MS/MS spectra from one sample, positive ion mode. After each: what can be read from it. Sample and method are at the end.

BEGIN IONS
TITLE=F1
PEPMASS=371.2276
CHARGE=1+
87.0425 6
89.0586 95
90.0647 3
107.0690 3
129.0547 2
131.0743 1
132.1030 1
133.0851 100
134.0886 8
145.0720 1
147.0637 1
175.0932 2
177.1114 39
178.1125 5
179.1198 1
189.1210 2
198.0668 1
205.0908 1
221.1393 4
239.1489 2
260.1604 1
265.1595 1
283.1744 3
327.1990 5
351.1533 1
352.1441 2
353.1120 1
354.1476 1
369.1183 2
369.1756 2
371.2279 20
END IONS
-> C16H34O9, seen as [M+H]+; assigned to Octaethylene glycol, OCCOCCOCCOCCOCCOCCOCCOCCO. Class: Organooxygen compounds. Retention time: 145 s.
Assigned peaks: 371.2279 = C16H35O9+ (precursor) | 327.1990 = C14H31O8+ | 177.1114 = C8H17O4+ | 133.0851 = C6H13O3+ | 89.0586 = C4H9O2+ | 87.0425 = C4H7O2+
Candidates for C16H34O9 [M+H]+, with the chance of each: Octaethylene glycol, OCCOCCOCCOCCOCCOCCOCCOCCO (0.91) | none of these (0.09)

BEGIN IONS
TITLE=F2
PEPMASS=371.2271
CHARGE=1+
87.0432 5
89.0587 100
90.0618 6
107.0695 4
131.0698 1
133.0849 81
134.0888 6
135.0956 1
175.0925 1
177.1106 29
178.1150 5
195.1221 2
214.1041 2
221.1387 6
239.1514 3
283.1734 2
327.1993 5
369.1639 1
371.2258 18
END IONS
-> The ion is C16H35O9+. Class: Organooxygen compounds. Retention time: 147 s.
Assigned peaks: 371.2258 = C16H35O9+ (precursor) | 327.1993 = C14H31O8+ | 177.1106 = C8H17O4+ | 133.0849 = C6H13O3+ | 107.0695 = C4H11O3+ | 89.0587 = C4H9O2+ | 87.0432 = C4H7O2+

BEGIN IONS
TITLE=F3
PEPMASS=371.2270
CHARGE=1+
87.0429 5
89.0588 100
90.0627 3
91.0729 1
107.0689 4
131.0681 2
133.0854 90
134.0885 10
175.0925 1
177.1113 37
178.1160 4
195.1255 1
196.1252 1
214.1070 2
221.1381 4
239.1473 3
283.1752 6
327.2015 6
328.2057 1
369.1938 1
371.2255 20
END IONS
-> C16H34O9, seen as [M+H]+; assigned to Octaethylene glycol, OCCOCCOCCOCCOCCOCCOCCOCCO. Class: Organooxygen compounds. Retention time: 148 s.
Assigned peaks: 371.2255 = C16H35O9+ (precursor) | 177.1113 = C8H17O4+ | 133.0854 = C6H13O3+ | 107.0689 = C4H11O3+ | 89.0588 = C4H9O2+ | 87.0429 = C4H7O2+
Candidates for C16H34O9 [M+H]+, with the chance of each: Octaethylene glycol, OCCOCCOCCOCCOCCOCCOCCOCCO (0.91) | none of these (0.09)

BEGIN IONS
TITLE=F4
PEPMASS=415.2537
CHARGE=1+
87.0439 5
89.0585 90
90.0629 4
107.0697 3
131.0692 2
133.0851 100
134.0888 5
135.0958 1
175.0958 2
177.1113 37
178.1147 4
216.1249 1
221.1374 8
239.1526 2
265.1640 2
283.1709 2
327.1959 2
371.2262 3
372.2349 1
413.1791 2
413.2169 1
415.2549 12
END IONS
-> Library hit: Nonaethylene glycol; C18H38O10; [M+H]+; OCCOCCOCCOCCOCCOCCOCCOCCOCCO. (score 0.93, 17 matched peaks). Retention time: 148 s.
Assigned peaks: 415.2549 = C18H39O10+ (precursor) | 371.2262 = C16H35O9+ | 265.1640 = C12H25O6+ | 221.1374 = C10H21O5+ | 177.1113 = C8H17O4+ | 175.0958 = C8H15O4+ | 133.0851 = C6H13O3+ | 131.0692 = C6H11O3+ | 107.0697 = C4H11O3+ | 89.0585 = C4H9O2+ | 87.0439 = C4H7O2+

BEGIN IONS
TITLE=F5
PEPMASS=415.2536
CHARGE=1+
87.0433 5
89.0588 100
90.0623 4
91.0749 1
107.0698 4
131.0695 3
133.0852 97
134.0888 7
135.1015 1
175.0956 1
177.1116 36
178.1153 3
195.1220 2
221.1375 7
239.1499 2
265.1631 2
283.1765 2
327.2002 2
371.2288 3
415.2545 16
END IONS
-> Neutral formula C18H38O10 ([M+H]+); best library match Nonaethylene glycol, SMILES OCCOCCOCCOCCOCCOCCOCCOCCOCCO. Belongs to Organic oxygen compounds / Organooxygen compounds. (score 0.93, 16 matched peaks). Retention time: 149 s.
Assigned peaks: 415.2545 = C18H39O10+ (precursor) | 327.2002 = C14H31O8+ | 265.1631 = C12H25O6+ | 221.1375 = C10H21O5+ | 195.1220 = C8H19O5+ | 177.1116 = C8H17O4+ | 175.0956 = C8H15O4+ | 133.0852 = C6H13O3+ | 131.0695 = C6H11O3+ | 107.0698 = C4H11O3+ | 91.0749 = C4H11O2+ | 89.0588 = C4H9O2+ | 87.0433 = C4H7O2+

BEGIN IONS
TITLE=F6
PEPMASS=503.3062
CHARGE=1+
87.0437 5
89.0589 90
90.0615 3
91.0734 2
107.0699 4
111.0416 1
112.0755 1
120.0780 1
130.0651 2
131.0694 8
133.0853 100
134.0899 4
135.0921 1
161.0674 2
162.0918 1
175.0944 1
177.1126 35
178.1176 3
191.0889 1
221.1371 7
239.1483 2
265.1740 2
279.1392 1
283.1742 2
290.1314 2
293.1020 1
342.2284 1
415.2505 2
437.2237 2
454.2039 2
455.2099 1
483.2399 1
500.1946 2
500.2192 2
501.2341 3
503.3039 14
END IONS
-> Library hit: undecaethylene glycol; C22H46O12; [M+H]+; OCCOCCOCCOCCOCCOCCOCCOCCOCCOCCOCCO. Class: Organooxygen compounds. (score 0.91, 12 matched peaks). Retention time: 150 s.
Assigned peaks: 503.3039 = C22H47O12+ (precursor) | 283.1742 = C12H27O7+ | 239.1483 = C10H23O6+ | 221.1371 = C10H21O5+ | 133.0853 = C6H13O3+ | 131.0694 = C6H11O3+ | 107.0699 = C4H11O3+ | 89.0589 = C4H9O2+ | 87.0437 = C4H7O2+

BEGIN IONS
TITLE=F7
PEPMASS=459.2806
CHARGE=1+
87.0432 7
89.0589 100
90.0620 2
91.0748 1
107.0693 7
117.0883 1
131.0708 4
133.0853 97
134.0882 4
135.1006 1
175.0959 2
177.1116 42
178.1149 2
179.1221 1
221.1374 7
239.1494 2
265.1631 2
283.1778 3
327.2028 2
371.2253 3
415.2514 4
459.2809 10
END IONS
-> Formula C20H42O11, ion [M+H]+. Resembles decaethylene glycol (OCCOCCOCCOCCOCCOCCOCCOCCOCCOCCO) but not peak for peak; possibly an isomer. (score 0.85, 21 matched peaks). Retention time: 151 s.
Assigned peaks: 459.2809 = C20H43O11+ (precursor) | 415.2514 = C18H39O10+ | 371.2253 = C16H35O9+ | 265.1631 = C12H25O6+ | 221.1374 = C10H21O5+ | 177.1116 = C8H17O4+ | 175.0959 = C8H15O4+ | 135.1006 = C6H15O3+ | 133.0853 = C6H13O3+ | 107.0693 = C4H11O3+ | 91.0748 = C4H11O2+ | 89.0589 = C4H9O2+ | 87.0432 = C4H7O2+

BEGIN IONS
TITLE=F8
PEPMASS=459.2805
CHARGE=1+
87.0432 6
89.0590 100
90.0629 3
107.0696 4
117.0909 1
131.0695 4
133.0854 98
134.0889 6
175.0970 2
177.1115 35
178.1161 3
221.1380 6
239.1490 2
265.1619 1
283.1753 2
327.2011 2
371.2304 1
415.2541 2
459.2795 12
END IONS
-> Level 3: C20H42O11 | [M+H]+ | decaethylene glycol or isomer | OCCOCCOCCOCCOCCOCCOCCOCCOCCOCCO. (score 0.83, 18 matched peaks). Retention time: 152 s.
Assigned peaks: 459.2795 = C20H43O11+ (precursor) | 265.1619 = C12H25O6+ | 221.1380 = C10H21O5+ | 177.1115 = C8H17O4+ | 133.0854 = C6H13O3+ | 131.0695 = C6H11O3+ | 117.0909 = C6H13O2+ | 107.0696 = C4H11O3+ | 89.0590 = C4H9O2+ | 87.0432 = C4H7O2+

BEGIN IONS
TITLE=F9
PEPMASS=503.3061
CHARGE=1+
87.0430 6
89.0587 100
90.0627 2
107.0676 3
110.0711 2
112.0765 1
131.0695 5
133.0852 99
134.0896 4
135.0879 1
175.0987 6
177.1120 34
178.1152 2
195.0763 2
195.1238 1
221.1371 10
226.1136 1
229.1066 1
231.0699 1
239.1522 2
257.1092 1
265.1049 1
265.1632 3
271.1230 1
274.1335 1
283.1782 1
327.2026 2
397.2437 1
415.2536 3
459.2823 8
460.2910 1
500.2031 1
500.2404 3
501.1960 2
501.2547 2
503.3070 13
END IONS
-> Neutral formula C22H46O12 ([M+H]+); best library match undecaethylene glycol, SMILES OCCOCCOCCOCCOCCOCCOCCOCCOCCOCCOCCO. (Organooxygen compounds). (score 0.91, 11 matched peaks). Retention time: 152 s.
Assigned peaks: 503.3070 = C22H47O12+ (precursor) | 265.1632 = C12H25O6+ | 221.1371 = C10H21O5+ | 177.1120 = C8H17O4+ | 133.0852 = C6H13O3+ | 131.0695 = C6H11O3+ | 89.0587 = C4H9O2+ | 87.0430 = C4H7O2+

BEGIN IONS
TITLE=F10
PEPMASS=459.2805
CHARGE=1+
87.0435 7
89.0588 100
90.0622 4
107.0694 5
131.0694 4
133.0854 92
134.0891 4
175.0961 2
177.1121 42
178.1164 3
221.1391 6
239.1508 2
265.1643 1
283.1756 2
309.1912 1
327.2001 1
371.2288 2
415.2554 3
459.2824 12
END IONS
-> C20H42O11, seen as [M+H]+; assigned to decaethylene glycol, OCCOCCOCCOCCOCCOCCOCCOCCOCCOCCO. Class: Organooxygen compounds. Retention time: 153 s.
Assigned peaks: 459.2824 = C20H43O11+ (precursor) | 133.0854 = C6H13O3+ | 107.0694 = C4H11O3+ | 89.0588 = C4H9O2+ | 87.0435 = C4H7O2+
Candidates for C20H42O11 [M+H]+, with the chance of each: decaethylene glycol, OCCOCCOCCOCCOCCOCCOCCOCCOCCOCCO (0.90) | none of these (0.10)

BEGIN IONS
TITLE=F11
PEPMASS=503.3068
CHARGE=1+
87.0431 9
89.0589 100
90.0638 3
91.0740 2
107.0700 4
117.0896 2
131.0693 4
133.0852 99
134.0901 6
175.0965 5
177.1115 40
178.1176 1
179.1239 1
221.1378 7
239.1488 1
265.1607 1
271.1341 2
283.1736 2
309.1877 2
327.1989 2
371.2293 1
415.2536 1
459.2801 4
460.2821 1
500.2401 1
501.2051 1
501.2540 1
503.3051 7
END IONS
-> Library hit: undecaethylene glycol; C22H46O12; [M+H]+; O(CCOCCOCCO)CCOCCOCCOCCOCCOCCOCCOCCO. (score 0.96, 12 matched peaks). Retention time: 153 s.
Assigned peaks: 503.3051 = C22H47O12+ (precursor) | 327.1989 = C14H31O8+ | 283.1736 = C12H27O7+ | 221.1378 = C10H21O5+ | 177.1115 = C8H17O4+ | 133.0852 = C6H13O3+ | 131.0693 = C6H11O3+ | 117.0896 = C6H13O2+ | 107.0700 = C4H11O3+ | 89.0589 = C4H9O2+ | 87.0431 = C4H7O2+

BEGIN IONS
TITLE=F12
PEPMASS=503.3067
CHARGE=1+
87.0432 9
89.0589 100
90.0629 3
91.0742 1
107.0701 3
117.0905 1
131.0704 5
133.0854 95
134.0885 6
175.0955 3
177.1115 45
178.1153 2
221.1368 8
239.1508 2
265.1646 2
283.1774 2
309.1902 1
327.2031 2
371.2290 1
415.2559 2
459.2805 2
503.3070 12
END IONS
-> Neutral formula C22H46O12 ([M+H]+); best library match undecaethylene glycol, SMILES C(COCCOCCO)OCCOCCOCCOCCOCCOCCOCCOCCO. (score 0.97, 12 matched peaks). Retention time: 154 s.
Assigned peaks: 503.3070 = C22H47O12+ (precursor) | 221.1368 = C10H21O5+ | 177.1115 = C8H17O4+ | 175.0955 = C8H15O4+ | 133.0854 = C6H13O3+ | 131.0704 = C6H11O3+ | 117.0905 = C6H13O2+ | 107.0701 = C4H11O3+ | 89.0589 = C4H9O2+ | 87.0432 = C4H7O2+

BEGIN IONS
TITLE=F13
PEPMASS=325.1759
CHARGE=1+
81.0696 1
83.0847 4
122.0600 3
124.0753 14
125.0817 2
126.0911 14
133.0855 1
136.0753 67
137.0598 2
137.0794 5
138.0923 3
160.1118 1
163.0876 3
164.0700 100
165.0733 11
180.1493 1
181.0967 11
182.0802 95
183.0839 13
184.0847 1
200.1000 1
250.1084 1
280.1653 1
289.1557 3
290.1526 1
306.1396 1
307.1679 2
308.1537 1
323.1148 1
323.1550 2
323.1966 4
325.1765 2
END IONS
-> Best ion formula, uncertain: C16H25N2O5+. Another ion of the same compound would help confirm this. Retention time: 154 s.
Assigned peaks: 325.1765 = C16H25N2O5+ (precursor) | 182.0802 = C9H12NO3+ | 181.0967 = C9H13N2O2+ | 164.0700 = C9H10NO2+ | 136.0753 = C8H10NO+ | 126.0911 = C7H12NO+ | 124.0753 = C7H10NO+

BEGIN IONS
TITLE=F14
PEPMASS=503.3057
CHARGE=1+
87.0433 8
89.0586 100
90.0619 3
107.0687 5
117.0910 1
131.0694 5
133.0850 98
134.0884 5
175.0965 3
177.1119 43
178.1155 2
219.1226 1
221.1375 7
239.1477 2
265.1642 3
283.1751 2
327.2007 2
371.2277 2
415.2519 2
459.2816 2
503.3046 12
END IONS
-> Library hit: undecaethylene glycol; C22H46O12; [M+H]+; OCCOCCOCCOCCOCCOCCOCCOCCOCCOCCOCCO. Belongs to Organooxygen compounds. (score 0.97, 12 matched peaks). Retention time: 155 s.
Assigned peaks: 503.3046 = C22H47O12+ (precursor) | 327.2007 = C14H31O8+ | 239.1477 = C10H23O6+ | 221.1375 = C10H21O5+ | 177.1119 = C8H17O4+ | 133.0850 = C6H13O3+ | 131.0694 = C6H11O3+ | 117.0910 = C6H13O2+ | 107.0687 = C4H11O3+ | 89.0586 = C4H9O2+ | 87.0433 = C4H7O2+

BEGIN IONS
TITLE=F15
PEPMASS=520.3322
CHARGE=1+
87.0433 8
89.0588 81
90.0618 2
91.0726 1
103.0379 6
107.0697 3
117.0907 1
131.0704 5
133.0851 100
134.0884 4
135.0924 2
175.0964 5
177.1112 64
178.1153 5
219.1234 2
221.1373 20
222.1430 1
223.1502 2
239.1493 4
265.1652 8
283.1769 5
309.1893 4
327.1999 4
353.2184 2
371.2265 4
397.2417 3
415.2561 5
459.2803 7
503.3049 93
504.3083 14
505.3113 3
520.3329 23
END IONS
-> Formula C22H46O12, ion [M+NH4]+. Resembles undecaethylene glycol (OCCOCCOCCOCCOCCOCCOCCOCCOCCOCCOCCO) but not peak for peak; possibly an isomer. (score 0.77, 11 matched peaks). Retention time: 155 s.
Assigned peaks: 520.3329 = C22H50NO12+ (precursor) | 503.3049 = C22H47O12+ | 221.1373 = C10H21O5+ | 177.1112 = C8H17O4+ | 133.0851 = C6H13O3+ | 131.0704 = C6H11O3+ | 89.0588 = C4H9O2+ | 87.0433 = C4H7O2+

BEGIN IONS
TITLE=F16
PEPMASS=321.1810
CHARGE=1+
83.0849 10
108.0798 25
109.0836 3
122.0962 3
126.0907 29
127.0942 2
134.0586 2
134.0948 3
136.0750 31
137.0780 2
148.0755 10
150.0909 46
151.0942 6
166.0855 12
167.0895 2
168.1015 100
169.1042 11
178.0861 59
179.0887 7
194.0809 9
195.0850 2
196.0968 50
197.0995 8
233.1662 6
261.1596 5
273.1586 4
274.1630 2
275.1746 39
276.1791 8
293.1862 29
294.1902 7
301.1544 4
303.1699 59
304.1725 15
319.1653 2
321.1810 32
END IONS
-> C17H25N2O4+; most likely C17H24N2O4 as [M+H]+. No structure assigned. Retention time: 171 s.
Assigned peaks: 321.1810 = C17H25N2O4+ (precursor) | 303.1699 = C17H23N2O3+ | 275.1746 = C16H23N2O2+ | 273.1586 = C16H21N2O2+ | 194.0809 = C10H12NO3+ | 178.0861 = C10H12NO2+ | 168.1015 = C9H14NO2+ | 166.0855 = C9H12NO2+ | 150.0909 = C9H12NO+ | 148.0755 = C9H10NO+ | 136.0750 = C8H10NO+ | 126.0907 = C7H12NO+ | 108.0798 = C7H10N+ | 83.0849 = C6H11+

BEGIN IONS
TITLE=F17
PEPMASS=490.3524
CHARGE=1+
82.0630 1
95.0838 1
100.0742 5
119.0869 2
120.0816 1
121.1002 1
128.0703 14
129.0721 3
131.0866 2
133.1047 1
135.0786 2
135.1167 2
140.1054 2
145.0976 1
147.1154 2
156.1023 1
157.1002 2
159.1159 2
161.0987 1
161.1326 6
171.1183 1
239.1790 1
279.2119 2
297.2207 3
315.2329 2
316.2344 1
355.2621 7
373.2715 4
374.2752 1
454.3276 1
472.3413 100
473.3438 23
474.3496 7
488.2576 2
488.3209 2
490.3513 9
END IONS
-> The ion is C29H48NO5+. Retention time: 185 s.
Assigned peaks: 490.3513 = C29H48NO5+ (precursor) | 472.3413 = C29H46NO4+ | 355.2621 = C24H35O2+ | 128.0703 = C6H10NO2+ | 100.0742 = C5H10NO+

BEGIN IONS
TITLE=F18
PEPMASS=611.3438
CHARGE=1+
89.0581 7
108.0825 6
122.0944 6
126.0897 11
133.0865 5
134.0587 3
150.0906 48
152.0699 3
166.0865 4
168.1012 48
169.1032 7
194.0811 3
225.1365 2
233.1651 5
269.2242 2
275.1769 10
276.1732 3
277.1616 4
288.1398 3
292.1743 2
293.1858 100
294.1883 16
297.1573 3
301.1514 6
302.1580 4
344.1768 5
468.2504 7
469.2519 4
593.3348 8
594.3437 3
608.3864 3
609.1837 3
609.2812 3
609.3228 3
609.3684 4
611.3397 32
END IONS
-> Formula C31H43FN8O4 ([M+H]+), rings plus double bonds: 14. No structure assigned. Retention time: 192 s.
Assigned peaks: 611.3397 = C31H44FN8O4+ (precursor) | 593.3348 = C31H42FN8O3+ | 469.2519 = C24H33N6O4+ | 275.1769 = C21H23+ | 233.1651 = C11H22FN2O2+ | 166.0865 = C6H13FNO3+ | 126.0897 = C7H12NO+

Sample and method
Source: Homo sapiens
MS platform: maXis
Study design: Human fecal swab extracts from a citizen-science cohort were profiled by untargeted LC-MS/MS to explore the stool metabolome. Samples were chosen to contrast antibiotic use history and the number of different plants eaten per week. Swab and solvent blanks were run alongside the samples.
Extract: 90% ethanol
Material: feces (swab extract)
Data set: AMG 500 09202016
Accession: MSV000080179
